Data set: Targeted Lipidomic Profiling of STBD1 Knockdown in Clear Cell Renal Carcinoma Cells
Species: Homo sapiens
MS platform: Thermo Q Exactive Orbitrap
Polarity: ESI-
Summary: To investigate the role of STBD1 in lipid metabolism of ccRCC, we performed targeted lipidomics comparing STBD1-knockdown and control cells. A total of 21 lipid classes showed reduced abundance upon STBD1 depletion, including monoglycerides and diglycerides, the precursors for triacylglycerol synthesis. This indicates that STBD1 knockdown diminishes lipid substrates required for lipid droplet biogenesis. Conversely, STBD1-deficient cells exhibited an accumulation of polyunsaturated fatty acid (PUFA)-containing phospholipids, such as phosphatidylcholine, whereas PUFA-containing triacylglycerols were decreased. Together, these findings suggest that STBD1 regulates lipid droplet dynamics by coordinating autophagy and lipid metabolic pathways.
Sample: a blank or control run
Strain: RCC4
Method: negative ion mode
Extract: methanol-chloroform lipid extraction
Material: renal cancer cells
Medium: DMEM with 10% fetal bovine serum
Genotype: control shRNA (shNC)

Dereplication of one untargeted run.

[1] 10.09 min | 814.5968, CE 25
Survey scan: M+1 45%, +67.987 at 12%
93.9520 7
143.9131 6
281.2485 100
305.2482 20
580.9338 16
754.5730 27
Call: C45H85NO9P-; most likely C44H84NO7P as [M+HCOO]-. No structure assigned. Class: Glycerophospholipids.
Annotated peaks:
m/z 305.2482 C20H33O2-
m/z 281.2485 C18H33O2-

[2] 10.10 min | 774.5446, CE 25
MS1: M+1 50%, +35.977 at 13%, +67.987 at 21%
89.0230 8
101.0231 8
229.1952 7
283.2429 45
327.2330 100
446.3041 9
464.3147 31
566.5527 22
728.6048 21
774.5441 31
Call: C45H77NO7P-; most likely C45H78NO7P as [M-H]-. No structure assigned. Class: Glycerophospholipids.
Annotated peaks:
m/z 774.5441 C45H77NO7P- (precursor)
m/z 566.5527 C36H72NO3-
m/z 464.3147 C23H47NO6P-
m/z 446.3041 C23H45NO5P-
m/z 327.2330 C22H31O2-
m/z 283.2429 C21H31-
m/z 229.1952 C17H25-

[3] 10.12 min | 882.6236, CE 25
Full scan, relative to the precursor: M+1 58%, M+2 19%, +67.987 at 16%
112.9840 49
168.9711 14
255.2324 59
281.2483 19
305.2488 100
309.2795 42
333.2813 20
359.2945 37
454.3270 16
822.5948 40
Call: C49H89NO10P-; most likely C48H88NO8P as [M+HCOO]-. No structure assigned. Class: Glycerophospholipids.
Annotated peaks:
m/z 359.2945 C24H39O2-
m/z 309.2795 C20H37O2-
m/z 305.2488 C20H33O2-
m/z 281.2483 C18H33O2-
m/z 255.2324 C16H31O2-

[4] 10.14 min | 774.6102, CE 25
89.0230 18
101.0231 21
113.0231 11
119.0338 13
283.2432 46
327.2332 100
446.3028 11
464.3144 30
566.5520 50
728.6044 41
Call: The ion is C43H84NO10-. Class: Sphingolipids.
Annotated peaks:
m/z 728.6044 C42H82NO8- (loss of CH2O2)
m/z 566.5520 C36H72NO3-
m/z 327.2332 C22H31O2-
m/z 283.2432 C21H31-

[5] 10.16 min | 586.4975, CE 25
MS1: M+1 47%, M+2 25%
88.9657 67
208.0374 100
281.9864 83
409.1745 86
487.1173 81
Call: No confident match or formula.

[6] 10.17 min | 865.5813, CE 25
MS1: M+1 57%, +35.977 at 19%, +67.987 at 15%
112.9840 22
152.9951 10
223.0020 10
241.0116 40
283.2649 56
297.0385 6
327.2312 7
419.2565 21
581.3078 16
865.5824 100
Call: Fragments are those of a phosphatidylinositol. Mass fits PI 18:0_18:0, C45H87O13P, as [M-H]-.
Annotated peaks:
m/z 865.5824 C45H86O13P- (precursor)
m/z 581.3078 C27H50O11P-
m/z 419.2565 C21H40O6P-
m/z 327.2312 C15H36O5P-
m/z 297.0385 C9H14O9P-
m/z 283.2649 C18H35O2-
m/z 241.0116 C6H10O8P-
m/z 223.0020 C6H8O7P-
m/z 152.9951 C3H6O5P-

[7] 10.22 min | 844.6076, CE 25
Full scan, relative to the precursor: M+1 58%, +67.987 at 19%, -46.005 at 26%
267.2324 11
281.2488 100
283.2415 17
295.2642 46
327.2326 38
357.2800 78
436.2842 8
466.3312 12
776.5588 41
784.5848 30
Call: Head-group and chain ions give phosphatidylcholine: PC 18:1_19:1, C45H86NO8P, [M+HCOO]-. Chain lengths come from the fragments; sn-positions and double-bond positions are open.
Annotated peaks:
m/z 784.5848 C44H83NO8P- (loss of C2H4O2)
m/z 776.5588 C45H79NO7P- (loss of CH8O3)
m/z 466.3312 C23H49NO6P-
m/z 436.2842 C21H43NO6P-
m/z 357.2800 C24H37O2-
m/z 327.2326 C22H31O2-
m/z 295.2642 C19H35O2-
m/z 281.2488 C18H33O2-
m/z 267.2324 C17H31O2-

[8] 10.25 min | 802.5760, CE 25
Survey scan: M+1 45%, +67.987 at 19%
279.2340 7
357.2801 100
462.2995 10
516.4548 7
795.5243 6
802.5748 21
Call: [M-H]- of PE O-42:7, C47H82NO7P.
Annotated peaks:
m/z 802.5748 C47H81NO7P- (precursor)
m/z 516.4548 C30H63NO3P-
m/z 462.2995 C23H45NO6P-
m/z 357.2801 C24H37O2-

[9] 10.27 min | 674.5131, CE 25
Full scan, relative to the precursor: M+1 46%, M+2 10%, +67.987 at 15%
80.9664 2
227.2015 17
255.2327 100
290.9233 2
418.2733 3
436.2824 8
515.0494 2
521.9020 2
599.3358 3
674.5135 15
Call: The ion is C37H73NO7P-. Class: Glycerophospholipids.
Annotated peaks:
m/z 674.5135 C37H73NO7P- (precursor)
m/z 436.2824 C21H43NO6P-
m/z 255.2327 C16H31O2-
m/z 227.2015 C14H27O2-

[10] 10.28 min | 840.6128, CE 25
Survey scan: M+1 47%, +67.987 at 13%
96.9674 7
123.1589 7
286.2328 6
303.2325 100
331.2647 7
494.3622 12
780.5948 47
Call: C47H87NO9P-; most likely C46H86NO7P as [M+HCOO]-. No structure assigned. Class: Glycerophospholipids.
Annotated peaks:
m/z 494.3622 C25H53NO6P-
m/z 331.2647 C22H35O2-
m/z 303.2325 C20H31O2-

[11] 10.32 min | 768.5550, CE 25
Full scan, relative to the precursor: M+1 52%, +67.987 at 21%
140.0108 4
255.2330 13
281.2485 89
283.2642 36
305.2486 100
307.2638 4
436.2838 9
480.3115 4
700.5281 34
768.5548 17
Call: [M-H]- of PE 18:0_20:3, C43H80NO8P (rule-based lipid annotation).
Annotated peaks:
m/z 768.5548 C43H79NO8P- (precursor)
m/z 700.5281 C39H75NO7P- (loss of C4H4O)
m/z 436.2838 C21H43NO6P-
m/z 307.2638 C20H35O2-
m/z 305.2486 C20H33O2-
m/z 283.2642 C18H35O2-
m/z 281.2485 C18H33O2-
m/z 255.2330 C16H31O2-

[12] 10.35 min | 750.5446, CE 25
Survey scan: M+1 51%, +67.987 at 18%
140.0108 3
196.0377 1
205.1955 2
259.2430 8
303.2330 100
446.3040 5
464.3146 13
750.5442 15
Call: The ion is C43H77NO7P-. Class: Glycerophospholipids.
Annotated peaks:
m/z 750.5442 C43H77NO7P- (precursor)
m/z 464.3146 C23H47NO6P-
m/z 446.3040 C23H45NO5P-
m/z 303.2330 C20H31O2-
m/z 259.2430 C19H31-

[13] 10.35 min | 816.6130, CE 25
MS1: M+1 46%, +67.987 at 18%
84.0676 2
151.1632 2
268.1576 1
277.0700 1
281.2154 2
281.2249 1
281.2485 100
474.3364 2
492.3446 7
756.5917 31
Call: C45H87NO9P-; most likely C44H86NO7P as [M+HCOO]-. No structure assigned. Class: Glycerophospholipids.
Annotated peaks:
m/z 756.5917 C43H83NO7P- (loss of C2H4O2)
m/z 492.3446 C25H51NO6P-
m/z 281.2485 C18H33O2-

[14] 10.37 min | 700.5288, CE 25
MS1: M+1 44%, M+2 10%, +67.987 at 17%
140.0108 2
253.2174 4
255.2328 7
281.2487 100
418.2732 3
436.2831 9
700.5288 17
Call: The ion is C39H75NO7P-. Class: Glycerophospholipids.
Annotated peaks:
m/z 700.5288 C39H75NO7P- (precursor)
m/z 436.2831 C21H43NO6P-
m/z 281.2487 C18H33O2-
m/z 255.2328 C16H31O2-

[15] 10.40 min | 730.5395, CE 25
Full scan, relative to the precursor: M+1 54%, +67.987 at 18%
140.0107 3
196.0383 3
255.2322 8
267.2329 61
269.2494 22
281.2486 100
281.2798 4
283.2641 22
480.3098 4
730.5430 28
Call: phosphatidylethanolamine; PE 35:1; C40H78NO8P; [M-H]-.
Annotated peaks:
m/z 730.5430 C40H77NO8P- (precursor)
m/z 283.2641 C18H35O2-
m/z 281.2486 C18H33O2-
m/z 269.2494 C17H33O2-
m/z 267.2329 C17H31O2-
m/z 255.2322 C16H31O2-

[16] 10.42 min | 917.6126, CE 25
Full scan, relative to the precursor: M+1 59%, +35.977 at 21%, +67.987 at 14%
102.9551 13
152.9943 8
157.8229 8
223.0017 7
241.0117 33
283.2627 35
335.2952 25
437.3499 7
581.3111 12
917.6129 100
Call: phosphatidylinositol; PI 18:0_22:2; C49H91O13P; [M-H]-.
Annotated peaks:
m/z 917.6129 C49H90O13P- (precursor)
m/z 581.3111 C27H50O11P-
m/z 335.2952 C22H39O2-
m/z 241.0117 C6H10O8P-
m/z 223.0017 C6H8O7P-

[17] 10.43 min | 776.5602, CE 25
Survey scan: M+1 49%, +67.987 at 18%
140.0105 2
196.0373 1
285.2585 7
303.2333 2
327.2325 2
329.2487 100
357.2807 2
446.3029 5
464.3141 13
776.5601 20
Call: The ion is C45H79NO7P-. Class: Glycerophospholipids.
Annotated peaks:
m/z 776.5601 C45H79NO7P- (precursor)
m/z 464.3141 C23H47NO6P-
m/z 446.3029 C23H45NO5P-
m/z 329.2487 C22H33O2-
m/z 285.2585 C21H33-

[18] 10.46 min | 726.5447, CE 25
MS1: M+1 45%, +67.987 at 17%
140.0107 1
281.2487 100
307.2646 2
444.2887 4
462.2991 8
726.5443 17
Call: The ion is C41H77NO7P-. Class: Glycerophospholipids.
Annotated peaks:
m/z 726.5443 C41H77NO7P- (precursor)
m/z 462.2991 C23H45NO6P-
m/z 444.2887 C23H43NO5P-
m/z 281.2487 C18H33O2-

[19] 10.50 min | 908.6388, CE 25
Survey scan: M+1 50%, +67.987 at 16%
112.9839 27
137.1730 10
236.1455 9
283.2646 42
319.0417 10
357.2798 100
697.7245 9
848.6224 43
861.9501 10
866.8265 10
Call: C51H91NO10P-; most likely C50H90NO8P as [M+HCOO]-. No structure assigned. Class: Glycerophospholipids.
Annotated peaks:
m/z 357.2798 C24H37O2-
m/z 283.2646 C18H35O2-

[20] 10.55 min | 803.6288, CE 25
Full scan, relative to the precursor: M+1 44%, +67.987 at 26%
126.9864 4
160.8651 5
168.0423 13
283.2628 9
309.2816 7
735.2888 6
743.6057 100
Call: sphingomyelin; SM 38:1;O2; C43H87N2O6P; [M+HCOO]-. Only the total of carbons and double bonds is known.
Annotated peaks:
m/z 743.6057 C42H84N2O6P- (loss of C2H4O2)
m/z 168.0423 C4H11NO4P-
